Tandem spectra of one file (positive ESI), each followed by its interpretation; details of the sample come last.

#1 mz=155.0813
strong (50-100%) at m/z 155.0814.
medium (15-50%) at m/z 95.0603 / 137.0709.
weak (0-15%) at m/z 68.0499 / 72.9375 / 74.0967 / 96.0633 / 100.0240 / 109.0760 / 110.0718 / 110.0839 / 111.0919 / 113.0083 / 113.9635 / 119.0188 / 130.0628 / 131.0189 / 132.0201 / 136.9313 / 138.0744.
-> C7H11N2O2+; most likely C7H10N2O2 as [M+H]+. No structure assigned. RT 0.3 min.
Possible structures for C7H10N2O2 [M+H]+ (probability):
3-(1-methylimidazol-4-yl)propanoic acid, Cn1cnc(CCC(=O)O)c1 (10%)
other (90%)
Assigned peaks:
95.0603 C5H7N2+ loss of C2H4O2
109.0760 C6H9N2+ loss of CH2O2
111.0919 C6H11N2+ loss of CO2
137.0709 C7H9N2O+ loss of H2O
155.0814 precursor

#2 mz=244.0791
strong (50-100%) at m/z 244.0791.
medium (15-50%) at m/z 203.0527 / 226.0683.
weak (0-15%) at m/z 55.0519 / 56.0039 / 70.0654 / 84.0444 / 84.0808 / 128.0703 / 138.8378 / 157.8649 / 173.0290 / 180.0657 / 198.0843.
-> C8H15NNaO6+; most likely C8H15NO6 as [M+Na]+. No structure assigned. Likely class: Organooxygen compounds. RT 0.3 min.
Possible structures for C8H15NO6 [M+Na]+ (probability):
N-acetylglucosamine, CC(=O)NC1C(O)OC(CO)C(O)C1O (12%)
N-Acetyl-D-Mannosamine, CC(=O)NC(C=O)C(O)C(O)C(O)CO (7%)
CC(=O)NC1C(O)C(O)OC(CO)C1O (3%)
other (78%)
Assigned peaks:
70.0654 C4H8N+ loss of C4H7NaO6
84.0444 C4H6NO+ loss of C4H9NaO5
84.0808 C5H10N+ loss of C3H5NaO6
128.0703 C6H10NO2+ loss of C2H5NaO4
203.0527 C6H12NaO6+ loss of C2H3N
226.0683 C8H13NNaO5+ loss of H2O
244.0791 precursor

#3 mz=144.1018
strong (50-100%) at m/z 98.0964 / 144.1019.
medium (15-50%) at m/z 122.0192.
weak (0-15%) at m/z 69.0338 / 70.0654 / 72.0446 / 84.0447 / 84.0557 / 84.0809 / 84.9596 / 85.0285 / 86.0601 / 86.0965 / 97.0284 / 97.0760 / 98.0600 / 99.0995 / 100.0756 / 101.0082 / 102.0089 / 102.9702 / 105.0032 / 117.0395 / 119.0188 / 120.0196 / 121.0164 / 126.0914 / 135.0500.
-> The ion is C7H14NO2+. RT 0.3 min.
Assigned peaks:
70.0654 C4H8N+ loss of C3H6O2
84.0809 C5H10N+ loss of C2H4O2
98.0600 C5H8NO+ loss of C2H6O
98.0964 C6H12N+ loss of CH2O2
144.1019 precursor

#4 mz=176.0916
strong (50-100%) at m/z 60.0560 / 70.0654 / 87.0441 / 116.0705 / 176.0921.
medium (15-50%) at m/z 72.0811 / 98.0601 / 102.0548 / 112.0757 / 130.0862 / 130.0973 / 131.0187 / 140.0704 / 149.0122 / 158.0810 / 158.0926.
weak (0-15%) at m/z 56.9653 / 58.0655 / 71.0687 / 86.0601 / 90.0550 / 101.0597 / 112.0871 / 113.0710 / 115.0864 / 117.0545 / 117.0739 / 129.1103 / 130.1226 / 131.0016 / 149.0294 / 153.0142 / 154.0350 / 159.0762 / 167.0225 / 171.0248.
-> C7H14NO4+; most likely C7H13NO4 as [M+H]+. No structure assigned. RT 0.3 min.
Possible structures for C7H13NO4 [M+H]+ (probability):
Spermidic acid, O=C(O)CCCNCCC(=O)O (15%)
CC(CC(=O)O)NC(C)C(=O)O (5%)
other (80%)
Assigned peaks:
58.0655 C3H8N+ loss of C4H6O4
70.0654 C4H8N+ loss of C3H6O4
72.0811 C4H10N+ loss of C3H4O4
86.0601 C4H8NO+ loss of C3H6O3
87.0441 C4H7O2+ loss of C3H7NO2
90.0550 C3H8NO2+ loss of C4H6O2
98.0601 C5H8NO+ loss of C2H6O3
101.0597 C5H9O2+ loss of C2H5NO2
102.0548 C4H8NO2+ loss of C3H6O2
112.0757 C6H10NO+ loss of CH2O2 + H2O
116.0705 C5H10NO2+ loss of C2H4O2
117.0545 C5H9O3+ loss of C2H5NO
130.0862 C6H12NO2+ loss of CH2O2
140.0704 C7H10NO2+ loss of 2 H2O
158.0810 C7H12NO3+ loss of H2O
176.0921 precursor

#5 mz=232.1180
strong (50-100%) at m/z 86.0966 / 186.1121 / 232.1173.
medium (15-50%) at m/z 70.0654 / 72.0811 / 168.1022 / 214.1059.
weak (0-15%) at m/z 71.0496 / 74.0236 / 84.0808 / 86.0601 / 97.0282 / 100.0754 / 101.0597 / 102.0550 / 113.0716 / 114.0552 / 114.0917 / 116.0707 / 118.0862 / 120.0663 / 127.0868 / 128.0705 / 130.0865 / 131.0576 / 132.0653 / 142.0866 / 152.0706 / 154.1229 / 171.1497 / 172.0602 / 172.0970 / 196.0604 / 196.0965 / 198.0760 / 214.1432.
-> The ion is C10H18NO5+. RT 0.4 min.
Possible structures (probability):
CC(C)C(NCC(=O)C(O)C(O)CO)C(=O)O as [M+H-H2O]+ (8%)
CC(C)C(C(=O)O)N1CC(O)CC1C(=O)O as [M+H]+ (5%)
other (87%)
Assigned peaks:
70.0654 C4H8N+ loss of C6H10O5
71.0496 C4H7O+ loss of C6H11NO4
72.0811 C4H10N+ loss of C6H8O5
74.0236 C2H4NO2+ loss of C8H14O3
84.0808 C5H10N+ loss of C5H8O5
86.0601 C4H8NO+ loss of C6H10O4
86.0966 C5H12N+ loss of C5H6O5
97.0282 C5H5O2+ loss of C5H13NO3
100.0754 C5H10NO+ loss of C5H8O4
101.0597 C5H9O2+ loss of C5H9NO3
102.0550 C4H8NO2+ loss of C6H10O3
114.0552 C5H8NO2+ loss of C5H10O3
114.0917 C6H12NO+ loss of C4H6O4
116.0707 C5H10NO2+ loss of C5H8O3
118.0862 C5H12NO2+ loss of C5H6O3
120.0663 C4H10NO3+ loss of C6H8O2
128.0705 C6H10NO2+ loss of C4H8O3
130.0865 C6H12NO2+ loss of C4H6O3
132.0653 C5H10NO3+ loss of C5H8O2
142.0866 C7H12NO2+ loss of C3H6O3
152.0706 C8H10NO2+ loss of C2H8O3
154.1229 C9H16NO+ loss of CH2O4
168.1022 C9H14NO2+ loss of CH2O2 + H2O
172.0602 C7H10NO4+ loss of C3H8O
172.0970 C8H14NO3+ loss of C2H4O2
186.1121 C9H16NO3+ loss of CH2O2
196.0965 C10H14NO3+ loss of 2 H2O
198.0760 C9H12NO4+ loss of CH6O
232.1173 precursor

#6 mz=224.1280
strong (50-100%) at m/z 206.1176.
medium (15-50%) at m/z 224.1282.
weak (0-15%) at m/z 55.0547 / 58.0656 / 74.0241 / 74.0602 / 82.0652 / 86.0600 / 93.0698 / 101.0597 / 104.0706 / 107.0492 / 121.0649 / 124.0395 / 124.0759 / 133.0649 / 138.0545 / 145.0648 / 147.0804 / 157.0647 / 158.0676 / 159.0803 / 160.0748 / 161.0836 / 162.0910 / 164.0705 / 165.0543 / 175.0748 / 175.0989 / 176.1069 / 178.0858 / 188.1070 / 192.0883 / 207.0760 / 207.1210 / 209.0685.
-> The ion is C12H18NO3+. RT 0.4 min.
Assigned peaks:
101.0597 C5H9O2+ loss of C7H9NO
107.0492 C7H7O+ loss of C5H11NO2
124.0395 C6H6NO2+ loss of C6H12O
133.0649 C9H9O+ loss of C3H9NO2
145.0648 C10H9O+ loss of C2H9NO2
176.1069 C11H14NO+ loss of CH4O2
188.1070 C12H14NO+ loss of 2 H2O
206.1176 C12H16NO2+ loss of H2O
224.1282 precursor

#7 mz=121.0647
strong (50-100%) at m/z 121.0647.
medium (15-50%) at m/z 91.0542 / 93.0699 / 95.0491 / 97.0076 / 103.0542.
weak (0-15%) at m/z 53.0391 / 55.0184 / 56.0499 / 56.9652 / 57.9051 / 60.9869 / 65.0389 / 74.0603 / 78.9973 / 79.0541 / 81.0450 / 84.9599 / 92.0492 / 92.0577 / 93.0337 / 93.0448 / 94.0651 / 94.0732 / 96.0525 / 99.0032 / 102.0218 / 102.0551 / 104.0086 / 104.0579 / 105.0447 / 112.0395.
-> The ion is C8H9O+. RT 0.4 min.
Assigned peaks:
53.0391 C4H5+ loss of C4H4O
65.0389 C5H5+ loss of C3H4O
91.0542 C7H7+ loss of CH2O
93.0699 C7H9+ loss of CO
95.0491 C6H7O+ loss of C2H2
103.0542 C8H7+ loss of H2O
121.0647 precursor

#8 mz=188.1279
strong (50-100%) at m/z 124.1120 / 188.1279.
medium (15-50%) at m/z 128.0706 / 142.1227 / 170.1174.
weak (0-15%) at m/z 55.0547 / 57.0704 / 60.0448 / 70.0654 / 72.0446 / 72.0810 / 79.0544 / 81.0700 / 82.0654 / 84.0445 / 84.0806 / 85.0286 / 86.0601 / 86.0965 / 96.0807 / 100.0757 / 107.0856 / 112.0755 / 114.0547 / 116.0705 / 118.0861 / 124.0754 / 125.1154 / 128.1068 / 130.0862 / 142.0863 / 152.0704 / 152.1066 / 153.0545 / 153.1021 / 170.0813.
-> The ion is C9H18NO3+. RT 0.4 min.
Assigned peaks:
70.0654 C4H8N+ loss of C5H10O3
72.0446 C3H6NO+ loss of C6H12O2
72.0810 C4H10N+ loss of C5H8O3
79.0544 C6H7+ loss of C3H11NO3
81.0700 C6H9+ loss of C3H9NO3
82.0654 C5H8N+ loss of C4H10O3
84.0806 C5H10N+ loss of C4H8O3
86.0965 C5H12N+ loss of C4H6O3
107.0856 C8H11+ loss of CH7NO3
114.0547 C5H8NO2+ loss of C4H10O
116.0705 C5H10NO2+ loss of C4H8O
124.1120 C8H14N+ loss of CH2O2 + H2O
128.0706 C6H10NO2+ loss of C3H8O
128.1068 C7H14NO+ loss of C2H4O2
142.0863 C7H12NO2+ loss of C2H6O
142.1227 C8H16NO+ loss of CH2O2
170.1174 C9H16NO2+ loss of H2O
188.1279 precursor

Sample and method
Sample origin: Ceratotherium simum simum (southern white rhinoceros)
Acquired on: Q Exactive
Study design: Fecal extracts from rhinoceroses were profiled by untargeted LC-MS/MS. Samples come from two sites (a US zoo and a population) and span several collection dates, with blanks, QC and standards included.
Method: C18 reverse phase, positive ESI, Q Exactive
Material: feces
Health: healthy
Sex: male
Extract: methanol-water (1:1)
Data set: SD Zoo - Rhino fecal samples 2019
Repository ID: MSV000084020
